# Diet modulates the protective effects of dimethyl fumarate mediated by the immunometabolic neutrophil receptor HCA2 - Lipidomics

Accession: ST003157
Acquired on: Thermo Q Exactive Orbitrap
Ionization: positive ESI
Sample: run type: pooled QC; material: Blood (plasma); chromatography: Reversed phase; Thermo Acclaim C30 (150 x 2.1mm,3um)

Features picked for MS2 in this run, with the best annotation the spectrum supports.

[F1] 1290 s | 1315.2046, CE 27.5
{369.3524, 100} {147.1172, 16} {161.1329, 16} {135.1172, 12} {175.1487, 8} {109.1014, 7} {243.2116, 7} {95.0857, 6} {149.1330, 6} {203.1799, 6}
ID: Lipid CE 18:2 (C45H76O2, [2M+NH4]+); chains and positions are not fixed. Another ion of the same compound would help confirm this. (p = 0.91)

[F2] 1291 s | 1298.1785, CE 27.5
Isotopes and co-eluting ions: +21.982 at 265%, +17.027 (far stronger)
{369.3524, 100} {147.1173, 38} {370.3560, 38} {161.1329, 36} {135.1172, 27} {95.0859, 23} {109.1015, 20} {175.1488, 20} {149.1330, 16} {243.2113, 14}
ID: Lipid CE 18:2 (C45H76O2, [2M+H]+); chains and positions are not fixed. Another ion of the same compound would help confirm this. (p = 0.91)

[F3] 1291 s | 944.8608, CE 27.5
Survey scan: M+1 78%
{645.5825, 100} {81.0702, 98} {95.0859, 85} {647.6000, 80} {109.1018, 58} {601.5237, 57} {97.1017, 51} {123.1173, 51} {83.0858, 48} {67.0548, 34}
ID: Level 3: TG 57:3 | C60H110O6 | [M+NH4]+.

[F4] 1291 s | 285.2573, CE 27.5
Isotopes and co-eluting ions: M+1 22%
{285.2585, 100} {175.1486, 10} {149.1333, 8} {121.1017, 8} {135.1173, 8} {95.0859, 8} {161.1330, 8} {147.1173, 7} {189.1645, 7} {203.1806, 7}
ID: The ion is C21H33+. Likely class: Steroids and steroid derivatives. (p = 1.00).
Structure candidates, most likely first: pregnanediol, CC(O)C1CCC2C3CCC4CC(O)CCC4(C)C3CCC12C as [M+H-2H2O]+ 45%; 5alpha-pregnene-3beta-ol, C=CC1CCC2C3CCC4CC(O)CCC4(C)C3CCC12C as [M+H-H2O]+ 4%; none of these 51%

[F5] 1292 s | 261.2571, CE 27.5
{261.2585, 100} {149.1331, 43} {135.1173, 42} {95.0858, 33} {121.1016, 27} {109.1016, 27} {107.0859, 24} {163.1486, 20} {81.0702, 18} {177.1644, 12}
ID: The ion is C19H33+. Likely class: Unsaturated hydrocarbons. (p = 1.00)

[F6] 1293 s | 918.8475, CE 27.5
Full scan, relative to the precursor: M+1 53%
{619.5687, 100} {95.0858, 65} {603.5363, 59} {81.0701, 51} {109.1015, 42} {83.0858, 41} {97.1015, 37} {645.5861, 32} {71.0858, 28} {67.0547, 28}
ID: [M+NH4]+ of TG 55:2, C58H108O6 (rule-based lipid annotation). Sum composition; the individual chains are not resolved.

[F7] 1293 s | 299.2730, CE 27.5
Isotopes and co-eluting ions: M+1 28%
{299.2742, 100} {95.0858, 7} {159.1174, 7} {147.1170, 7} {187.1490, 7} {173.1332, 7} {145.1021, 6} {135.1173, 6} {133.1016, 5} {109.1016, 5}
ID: The ion is C22H35+. (p = 0.98)

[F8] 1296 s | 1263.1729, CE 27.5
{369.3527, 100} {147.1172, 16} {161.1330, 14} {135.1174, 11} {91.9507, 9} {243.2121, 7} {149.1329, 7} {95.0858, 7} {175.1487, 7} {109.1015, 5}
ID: Lipid CE 16:1 (C43H74O2, [2M+NH4]+); chains and positions are not fixed. Another ion of the same compound would help confirm this. (p = 0.91)

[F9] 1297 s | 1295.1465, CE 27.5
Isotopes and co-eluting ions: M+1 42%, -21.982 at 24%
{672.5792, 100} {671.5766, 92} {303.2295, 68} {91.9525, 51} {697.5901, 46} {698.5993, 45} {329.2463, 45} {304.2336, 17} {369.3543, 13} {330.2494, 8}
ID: Unassigned.

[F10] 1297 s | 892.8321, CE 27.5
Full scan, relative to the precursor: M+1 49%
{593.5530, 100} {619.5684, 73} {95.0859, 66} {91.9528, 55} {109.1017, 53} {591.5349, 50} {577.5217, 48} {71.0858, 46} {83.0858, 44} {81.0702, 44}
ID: Level 3: TG 53:1 | C56H106O6 | [M+NH4]+. Only the total of carbons and double bonds is known.

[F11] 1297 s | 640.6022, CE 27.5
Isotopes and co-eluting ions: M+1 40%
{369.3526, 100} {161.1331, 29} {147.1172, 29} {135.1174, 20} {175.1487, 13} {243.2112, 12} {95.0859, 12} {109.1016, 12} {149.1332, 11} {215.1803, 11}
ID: Level 3: CE 16:1 | C43H74O2 | [M+NH4]+.

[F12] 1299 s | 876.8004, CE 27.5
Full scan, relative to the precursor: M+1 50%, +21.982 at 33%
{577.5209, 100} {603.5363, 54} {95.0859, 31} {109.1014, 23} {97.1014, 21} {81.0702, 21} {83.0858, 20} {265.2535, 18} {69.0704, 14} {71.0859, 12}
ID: triacylglycerol; TG 52:2; C55H102O6; [M+NH4]+. Only the total of carbons and double bonds is known.

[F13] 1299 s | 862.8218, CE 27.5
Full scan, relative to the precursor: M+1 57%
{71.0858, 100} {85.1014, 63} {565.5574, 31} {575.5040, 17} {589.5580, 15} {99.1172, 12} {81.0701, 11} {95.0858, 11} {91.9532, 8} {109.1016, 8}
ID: Tentative composition C55H108NO5+.

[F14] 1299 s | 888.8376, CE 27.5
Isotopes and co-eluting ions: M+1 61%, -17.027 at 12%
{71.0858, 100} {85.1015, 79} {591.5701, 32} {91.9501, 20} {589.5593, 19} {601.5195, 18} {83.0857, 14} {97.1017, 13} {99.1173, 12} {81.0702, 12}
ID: Tentative composition C57H110NO5+.

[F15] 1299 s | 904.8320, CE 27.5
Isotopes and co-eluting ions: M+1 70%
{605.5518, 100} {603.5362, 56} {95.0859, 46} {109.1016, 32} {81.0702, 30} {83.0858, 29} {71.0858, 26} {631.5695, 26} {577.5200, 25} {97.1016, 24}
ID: Lipid: TG 54:2 (C57H106O6, [M+NH4]+). Only the total of carbons and double bonds is known.

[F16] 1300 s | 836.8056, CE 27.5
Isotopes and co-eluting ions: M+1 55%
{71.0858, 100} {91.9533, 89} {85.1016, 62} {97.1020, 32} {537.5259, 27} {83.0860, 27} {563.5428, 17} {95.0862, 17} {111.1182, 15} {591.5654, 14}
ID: Ion C53H106NO5+, likely [M+NH4]+ of C53H102O5; structure open. Likely class: Glycerolipids. (p = 0.91)

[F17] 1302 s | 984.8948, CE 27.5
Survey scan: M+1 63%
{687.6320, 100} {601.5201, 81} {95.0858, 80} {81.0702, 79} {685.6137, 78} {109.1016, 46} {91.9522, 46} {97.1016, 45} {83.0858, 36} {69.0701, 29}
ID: [M+NH4]+ of TG 60:4, C63H114O6 (rule-based lipid annotation). Sum composition; the individual chains are not resolved.

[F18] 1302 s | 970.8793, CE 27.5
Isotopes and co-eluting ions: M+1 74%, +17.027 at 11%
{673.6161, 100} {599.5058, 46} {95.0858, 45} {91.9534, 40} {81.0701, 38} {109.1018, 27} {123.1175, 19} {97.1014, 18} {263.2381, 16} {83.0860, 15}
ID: Lipid: TG 59:4 (C62H112O6, [M+NH4]+). Sum composition; the individual chains are not resolved.

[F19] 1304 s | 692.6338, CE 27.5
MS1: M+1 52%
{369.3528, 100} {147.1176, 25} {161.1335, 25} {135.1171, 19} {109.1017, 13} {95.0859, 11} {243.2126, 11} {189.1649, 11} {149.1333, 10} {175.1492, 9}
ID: cholesteryl ester; CE 20:3; C47H78O2; [M+NH4]+.

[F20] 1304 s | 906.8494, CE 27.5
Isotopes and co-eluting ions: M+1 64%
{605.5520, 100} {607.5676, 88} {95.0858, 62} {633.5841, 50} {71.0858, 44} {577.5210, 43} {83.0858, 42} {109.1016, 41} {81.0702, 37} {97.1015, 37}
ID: [M+NH4]+ of TG 54:1, C57H108O6 (rule-based lipid annotation). Sum composition; the individual chains are not resolved.

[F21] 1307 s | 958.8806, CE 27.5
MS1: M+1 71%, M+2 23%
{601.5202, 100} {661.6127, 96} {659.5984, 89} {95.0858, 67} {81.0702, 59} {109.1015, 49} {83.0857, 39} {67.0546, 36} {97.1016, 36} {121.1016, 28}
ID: Level 3: TG 58:3 | C61H112O6 | [M+NH4]+.

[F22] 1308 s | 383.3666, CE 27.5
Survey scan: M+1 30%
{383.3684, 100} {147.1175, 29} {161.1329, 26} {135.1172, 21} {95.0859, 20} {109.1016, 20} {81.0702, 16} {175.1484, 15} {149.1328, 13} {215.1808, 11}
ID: The ion is C28H47+. Likely class: Steroids and steroid derivatives. (p = 1.00).
Structure candidates, most likely first: Campesterol, CC(C)C(C)CCC(C)C1CCC2C3CC=C4CC(O)CCC4(C)C3CCC12C as [M+H-H2O]+ 26%; 6alpha-hydroxycampestanol, CC(C)C(C)CCC(C)C1CCC2C3CC(O)C4CC(O)CCC4(C)C3CCC12C as [M+H-2H2O]+ 4%; none of these 70%

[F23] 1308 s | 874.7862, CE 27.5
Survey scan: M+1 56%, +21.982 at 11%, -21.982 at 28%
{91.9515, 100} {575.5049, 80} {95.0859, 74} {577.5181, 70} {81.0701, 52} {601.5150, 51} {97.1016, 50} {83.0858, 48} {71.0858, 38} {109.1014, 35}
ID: Level 3: TG 52:3 | C55H100O6 | [M+NH4]+. Sum composition; the individual chains are not resolved.

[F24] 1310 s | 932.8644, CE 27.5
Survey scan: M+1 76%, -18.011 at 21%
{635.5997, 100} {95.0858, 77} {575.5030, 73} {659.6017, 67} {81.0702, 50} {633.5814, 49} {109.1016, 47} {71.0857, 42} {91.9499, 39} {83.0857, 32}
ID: triacylglycerol; TG 56:2; C59H110O6; [M+NH4]+. Only the total of carbons and double bonds is known.

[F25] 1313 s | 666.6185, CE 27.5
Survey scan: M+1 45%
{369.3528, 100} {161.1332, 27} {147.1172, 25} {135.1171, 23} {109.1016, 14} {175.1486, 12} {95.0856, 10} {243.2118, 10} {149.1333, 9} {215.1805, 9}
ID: CE 18:2, C45H76O2, [M+NH4]+; cholesteryl ester by its class-specific fragments.

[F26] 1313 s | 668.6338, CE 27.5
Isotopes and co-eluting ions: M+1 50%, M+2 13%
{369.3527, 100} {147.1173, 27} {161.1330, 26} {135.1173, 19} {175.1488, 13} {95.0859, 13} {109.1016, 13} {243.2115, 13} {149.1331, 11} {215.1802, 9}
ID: CE 18:1, C45H78O2, [M+NH4]+; cholesteryl ester by its class-specific fragments. Double-bond position and branching are not determined.

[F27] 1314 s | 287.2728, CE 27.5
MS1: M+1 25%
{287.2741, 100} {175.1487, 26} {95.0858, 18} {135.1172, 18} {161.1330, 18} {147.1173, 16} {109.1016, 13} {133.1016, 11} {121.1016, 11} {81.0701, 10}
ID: The ion is C21H35+. (p = 0.99)

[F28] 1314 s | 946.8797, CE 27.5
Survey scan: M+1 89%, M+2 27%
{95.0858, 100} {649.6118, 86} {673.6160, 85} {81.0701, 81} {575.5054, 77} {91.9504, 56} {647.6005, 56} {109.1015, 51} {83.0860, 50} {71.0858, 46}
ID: [M+NH4]+ of TG 57:2, C60H112O6 (rule-based lipid annotation). Only the total of carbons and double bonds is known.

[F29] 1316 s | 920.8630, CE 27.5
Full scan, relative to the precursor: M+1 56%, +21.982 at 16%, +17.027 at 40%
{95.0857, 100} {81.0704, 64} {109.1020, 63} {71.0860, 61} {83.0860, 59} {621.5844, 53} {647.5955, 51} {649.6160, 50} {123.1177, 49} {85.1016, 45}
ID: Lipid: TG 55:1 (C58H110O6, [M+NH4]+).

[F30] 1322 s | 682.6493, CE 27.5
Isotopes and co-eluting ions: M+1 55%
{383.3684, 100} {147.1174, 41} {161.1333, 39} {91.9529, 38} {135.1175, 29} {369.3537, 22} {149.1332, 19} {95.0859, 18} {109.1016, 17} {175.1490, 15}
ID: [M+NH4]+ of C46H80O2: SE 28:1/18:1, CCCCCCCCC=CCCCCCCCC(=O)OC1CCC2(C)C(=CCC3C2CCC2(C)C(C(C)CCC(C)C(C)C)CCC32)C1, or an isomer much like it. Likely class: Steroids and steroid derivatives. (p = 0.91).
Structure candidates for C46H80O2 [M+NH4]+, most likely first: SE 28:1/18:1, CCCCCCCCC=CCCCCCCCC(=O)OC1CCC2(C)C(=CCC3C2CCC2(C)C(C(C)CCC(C)C(C)C)CCC32)C1 12%; CCCCCCCCCC=CCCCCCC(=O)OC1CCC2(C)C(=CCC3C2CCC2(C)C(C(C)CCC(CC)C(C)C)CCC32)C1 4%; none of these 84%

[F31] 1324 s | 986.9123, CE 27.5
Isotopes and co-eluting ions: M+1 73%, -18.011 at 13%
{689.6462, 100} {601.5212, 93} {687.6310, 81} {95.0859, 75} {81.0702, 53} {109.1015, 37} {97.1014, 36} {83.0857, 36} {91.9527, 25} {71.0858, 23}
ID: Level 3: TG 60:3 | C63H116O6 | [M+NH4]+. Sum composition; the individual chains are not resolved.

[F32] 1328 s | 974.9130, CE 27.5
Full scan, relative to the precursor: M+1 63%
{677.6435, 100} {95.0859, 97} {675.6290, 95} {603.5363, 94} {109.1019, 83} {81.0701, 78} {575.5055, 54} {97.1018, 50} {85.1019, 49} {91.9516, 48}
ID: Level 3: TG 59:2 | C62H116O6 | [M+NH4]+.

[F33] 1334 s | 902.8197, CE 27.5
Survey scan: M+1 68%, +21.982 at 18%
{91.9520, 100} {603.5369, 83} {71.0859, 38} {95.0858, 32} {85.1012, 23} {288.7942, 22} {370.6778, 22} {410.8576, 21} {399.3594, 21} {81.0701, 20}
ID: Level 3: TG 54:3 | C57H104O6 | [M+NH4]+.

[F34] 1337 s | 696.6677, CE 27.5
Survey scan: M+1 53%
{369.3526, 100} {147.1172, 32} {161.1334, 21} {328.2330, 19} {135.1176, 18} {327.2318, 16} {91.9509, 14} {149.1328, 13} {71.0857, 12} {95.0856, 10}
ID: CE 20:1, C47H82O2, [M+NH4]+; cholesteryl ester by its class-specific fragments.

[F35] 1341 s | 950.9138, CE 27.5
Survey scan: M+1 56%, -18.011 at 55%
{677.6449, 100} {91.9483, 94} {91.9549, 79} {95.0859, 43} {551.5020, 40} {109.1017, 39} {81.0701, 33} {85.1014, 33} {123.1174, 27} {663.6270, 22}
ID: triacylglycerol; TG 57:0; C60H116O6; [M+NH4]+. Only the total of carbons and double bonds is known.

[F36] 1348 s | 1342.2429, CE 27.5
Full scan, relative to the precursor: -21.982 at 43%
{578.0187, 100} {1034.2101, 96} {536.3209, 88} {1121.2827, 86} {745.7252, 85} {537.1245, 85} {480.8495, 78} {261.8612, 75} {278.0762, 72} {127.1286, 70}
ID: Unknown.

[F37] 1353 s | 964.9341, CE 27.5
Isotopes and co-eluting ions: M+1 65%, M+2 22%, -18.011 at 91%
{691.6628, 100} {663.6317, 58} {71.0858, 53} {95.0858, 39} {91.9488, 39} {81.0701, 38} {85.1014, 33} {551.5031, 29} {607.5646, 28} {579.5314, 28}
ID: Tentative composition C61H122NO6+.

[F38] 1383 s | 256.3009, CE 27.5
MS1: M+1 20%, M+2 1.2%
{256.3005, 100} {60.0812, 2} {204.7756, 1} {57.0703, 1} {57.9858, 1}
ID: The ion is C17H38N+. Likely class: Organonitrogen compounds. (p = 0.92)
